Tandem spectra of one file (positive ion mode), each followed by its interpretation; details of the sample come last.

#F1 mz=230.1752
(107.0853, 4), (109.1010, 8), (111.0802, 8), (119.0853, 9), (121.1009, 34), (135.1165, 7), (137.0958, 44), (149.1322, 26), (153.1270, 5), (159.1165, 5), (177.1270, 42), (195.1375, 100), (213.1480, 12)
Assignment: C12H24NO3+; most likely C12H20O3 as [M+NH4]+. No structure assigned. Likely class: Lactones. (p = 0.97). tR 6.7 min.
Annotated peaks: 213.1480 = C12H21O3+; 195.1375 = C12H19O2+; 177.1270 = C12H17O+; 159.1165 = C12H15+; 153.1270 = C10H17O+; 149.1322 = C11H17+; 137.0958 = C9H13O+; 135.1165 = C10H15+; 121.1009 = C9H13+; 119.0853 = C9H11+; 111.0802 = C7H11O+; 109.1010 = C8H13+; 107.0853 = C8H11+

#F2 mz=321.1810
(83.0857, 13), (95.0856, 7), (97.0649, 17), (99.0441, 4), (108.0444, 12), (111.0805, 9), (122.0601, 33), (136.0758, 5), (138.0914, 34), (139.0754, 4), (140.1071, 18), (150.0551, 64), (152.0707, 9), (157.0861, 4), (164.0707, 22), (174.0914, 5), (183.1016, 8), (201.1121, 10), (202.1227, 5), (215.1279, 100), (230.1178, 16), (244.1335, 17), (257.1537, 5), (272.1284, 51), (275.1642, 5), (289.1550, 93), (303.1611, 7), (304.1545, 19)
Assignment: Tentative composition C17H25N2O4+. (p = 0.88). tR 6.7 min.
Annotated peaks: 304.1545 = C17H22NO4+; 289.1550 = C16H21N2O3+; 272.1284 = C16H18NO3+; 244.1335 = C15H18NO2+; 230.1178 = C14H16NO2+; 215.1279 = C11H19O4+; 202.1227 = C13H16NO+; 201.1121 = C10H17O4+; 183.1016 = C10H15O3+; 174.0914 = C11H12NO+; 164.0707 = C9H10NO2+; 157.0861 = C8H13O3+; 152.0707 = C8H10NO2+; 150.0551 = C8H8NO2+; 140.1071 = C8H14NO+; 139.0754 = C8H11O2+; 138.0914 = C8H12NO+; 136.0758 = C8H10NO+; 122.0601 = C7H8NO+; 111.0805 = C7H11O+; 108.0444 = C6H6NO+; 99.0441 = C5H7O2+; 97.0649 = C6H9O+; 95.0856 = C7H11+; 83.0857 = C6H11+

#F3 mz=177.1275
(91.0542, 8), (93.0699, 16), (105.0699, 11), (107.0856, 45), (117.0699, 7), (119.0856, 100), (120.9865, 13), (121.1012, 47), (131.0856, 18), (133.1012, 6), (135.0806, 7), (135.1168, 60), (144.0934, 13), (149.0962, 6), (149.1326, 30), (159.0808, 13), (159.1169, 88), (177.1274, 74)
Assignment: Ion formula C12H17O+; adduct and structure open. (p = 1.00). tR 6.7 min.
Annotated peaks: 177.1274 = C12H17O+ (precursor); 159.1169 = C12H15+; 149.1326 = C11H17+; 149.0962 = C10H13O+; 144.0934 = C11H12+•; 135.1168 = C10H15+; 135.0806 = C9H11O+; 133.1012 = C10H13+; 131.0856 = C10H11+; 121.1012 = C9H13+; 119.0856 = C9H11+; 117.0699 = C9H9+; 107.0856 = C8H11+; 105.0699 = C8H9+; 93.0699 = C7H9+; 91.0542 = C7H7+

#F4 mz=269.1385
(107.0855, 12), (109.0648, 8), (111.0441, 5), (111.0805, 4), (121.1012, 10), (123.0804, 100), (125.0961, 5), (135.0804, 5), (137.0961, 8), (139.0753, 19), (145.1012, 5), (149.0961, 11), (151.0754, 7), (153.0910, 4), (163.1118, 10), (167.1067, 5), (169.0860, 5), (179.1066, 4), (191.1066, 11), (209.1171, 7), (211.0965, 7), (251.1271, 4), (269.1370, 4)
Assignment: Ion formula C14H21O5+; adduct and structure open. (p = 1.00). tR 6.7 min.
Annotated peaks: 269.1370 = C14H21O5+ (precursor); 251.1271 = C14H19O4+; 211.0965 = C11H15O4+; 209.1171 = C12H17O3+; 191.1066 = C12H15O2+; 179.1066 = C11H15O2+; 169.0860 = C9H13O3+; 167.1067 = C10H15O2+; 163.1118 = C11H15O+; 153.0910 = C9H13O2+; 151.0754 = C9H11O2+; 149.0961 = C10H13O+; 145.1012 = C11H13+; 139.0753 = C8H11O2+; 137.0961 = C9H13O+; 135.0804 = C9H11O+; 125.0961 = C8H13O+; 123.0804 = C8H11O+; 121.1012 = C9H13+; 111.0805 = C7H11O+; 111.0441 = C6H7O2+; 109.0648 = C7H9O+; 107.0855 = C8H11+

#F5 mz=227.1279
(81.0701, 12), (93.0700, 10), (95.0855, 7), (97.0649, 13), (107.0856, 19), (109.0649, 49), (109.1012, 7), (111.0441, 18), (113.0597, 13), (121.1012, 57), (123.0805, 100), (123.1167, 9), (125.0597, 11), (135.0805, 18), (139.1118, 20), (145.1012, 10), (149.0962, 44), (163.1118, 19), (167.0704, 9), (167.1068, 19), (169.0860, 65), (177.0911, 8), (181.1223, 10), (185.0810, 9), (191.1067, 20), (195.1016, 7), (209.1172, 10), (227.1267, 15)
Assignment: Ion formula C12H19O4+; adduct and structure open. (p = 1.00). tR 6.8 min.
Annotated peaks: 227.1267 = C12H19O4+ (precursor); 209.1172 = C12H17O3+; 195.1016 = C11H15O3+; 191.1067 = C12H15O2+; 185.0810 = C9H13O4+; 181.1223 = C11H17O2+; 177.0911 = C11H13O2+; 169.0860 = C9H13O3+; 167.1068 = C10H15O2+; 167.0704 = C9H11O3+; 163.1118 = C11H15O+; 149.0962 = C10H13O+; 145.1012 = C11H13+; 139.1118 = C9H15O+; 135.0805 = C9H11O+; 125.0597 = C7H9O2+; 123.1167 = C9H15+; 123.0805 = C8H11O+; 121.1012 = C9H13+; 113.0597 = C6H9O2+; 111.0441 = C6H7O2+; 109.1012 = C8H13+; 109.0649 = C7H9O+; 107.0856 = C8H11+; 97.0649 = C6H9O+; 95.0855 = C7H11+; 93.0700 = C7H9+; 81.0701 = C6H9+

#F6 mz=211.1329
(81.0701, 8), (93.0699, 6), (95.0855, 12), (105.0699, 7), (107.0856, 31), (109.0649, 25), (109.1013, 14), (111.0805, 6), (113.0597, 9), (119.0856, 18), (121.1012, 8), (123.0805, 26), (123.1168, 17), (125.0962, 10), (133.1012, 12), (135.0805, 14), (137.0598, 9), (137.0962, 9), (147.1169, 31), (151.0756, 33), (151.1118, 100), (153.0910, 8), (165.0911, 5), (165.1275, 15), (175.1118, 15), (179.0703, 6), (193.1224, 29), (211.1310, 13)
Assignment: C12H19O3+; most likely C12H18O3 as [M+H]+. No structure assigned. (p = 0.88). tR 6.8 min.
Annotated peaks: 211.1310 = C12H19O3+ (precursor); 193.1224 = C12H17O2+; 175.1118 = C12H15O+; 165.1275 = C11H17O+; 165.0911 = C10H13O2+; 153.0910 = C9H13O2+; 151.1118 = C10H15O+; 151.0756 = C9H11O2+; 147.1169 = C11H15+; 137.0962 = C9H13O+; 137.0598 = C8H9O2+; 135.0805 = C9H11O+; 133.1012 = C10H13+; 125.0962 = C8H13O+; 123.1168 = C9H15+; 123.0805 = C8H11O+; 121.1012 = C9H13+; 119.0856 = C9H11+; 113.0597 = C6H9O2+; 111.0805 = C7H11O+; 109.1013 = C8H13+; 109.0649 = C7H9O+; 107.0856 = C8H11+; 105.0699 = C8H9+; 95.0855 = C7H11+; 93.0699 = C7H9+; 81.0701 = C6H9+

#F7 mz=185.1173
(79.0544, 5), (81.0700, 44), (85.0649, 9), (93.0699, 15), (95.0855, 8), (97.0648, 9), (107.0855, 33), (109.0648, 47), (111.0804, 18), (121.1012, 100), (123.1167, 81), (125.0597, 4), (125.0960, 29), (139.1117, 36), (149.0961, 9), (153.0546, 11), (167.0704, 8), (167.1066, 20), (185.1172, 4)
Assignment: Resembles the [M+H]+ spectrum of Loliolide (CC1(C)CC(O)CC2(C)OC(=O)C=C12, m/z 197.1172); the precursor differs by -C. Formula C10H16O3, [M+H]+. Treat the relationship as a lead only. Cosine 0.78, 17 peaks. tR 6.8 min.
Annotated peaks: 185.1172 = C10H17O3+ (precursor); 167.1066 = C10H15O2+; 149.0961 = C10H13O+; 139.1117 = C9H15O+; 125.0960 = C8H13O+; 125.0597 = C7H9O2+; 123.1167 = C9H15+; 121.1012 = C9H13+; 111.0804 = C7H11O+; 109.0648 = C7H9O+; 107.0855 = C8H11+; 97.0648 = C6H9O+; 95.0855 = C7H11+; 93.0699 = C7H9+; 81.0700 = C6H9+; 79.0544 = C6H7+

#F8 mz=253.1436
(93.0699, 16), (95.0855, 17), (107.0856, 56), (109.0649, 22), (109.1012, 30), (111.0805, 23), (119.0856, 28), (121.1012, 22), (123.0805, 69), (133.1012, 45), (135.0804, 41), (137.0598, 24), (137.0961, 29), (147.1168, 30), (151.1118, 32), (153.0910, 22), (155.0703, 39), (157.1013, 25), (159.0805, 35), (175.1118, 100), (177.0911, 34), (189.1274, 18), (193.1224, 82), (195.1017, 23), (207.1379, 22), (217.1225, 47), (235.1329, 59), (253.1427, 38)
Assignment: Ion formula C14H21O4+; adduct and structure open. (p = 0.99). tR 6.8 min.
Annotated peaks: 253.1427 = C14H21O4+ (precursor); 235.1329 = C14H19O3+; 217.1225 = C14H17O2+; 207.1379 = C13H19O2+; 195.1017 = C11H15O3+; 193.1224 = C12H17O2+; 189.1274 = C13H17O+; 177.0911 = C11H13O2+; 175.1118 = C12H15O+; 159.0805 = C11H11O+; 157.1013 = C12H13+; 155.0703 = C8H11O3+; 153.0910 = C9H13O2+; 151.1118 = C10H15O+; 147.1168 = C11H15+; 137.0961 = C9H13O+; 137.0598 = C8H9O2+; 135.0804 = C9H11O+; 133.1012 = C10H13+; 123.0805 = C8H11O+; 121.1012 = C9H13+; 119.0856 = C9H11+; 111.0805 = C7H11O+; 109.1012 = C8H13+; 109.0649 = C7H9O+; 107.0856 = C8H11+; 95.0855 = C7H11+; 93.0699 = C7H9+

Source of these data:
Source given for the study: environmental samples
Instrument: Q Exactive
Material: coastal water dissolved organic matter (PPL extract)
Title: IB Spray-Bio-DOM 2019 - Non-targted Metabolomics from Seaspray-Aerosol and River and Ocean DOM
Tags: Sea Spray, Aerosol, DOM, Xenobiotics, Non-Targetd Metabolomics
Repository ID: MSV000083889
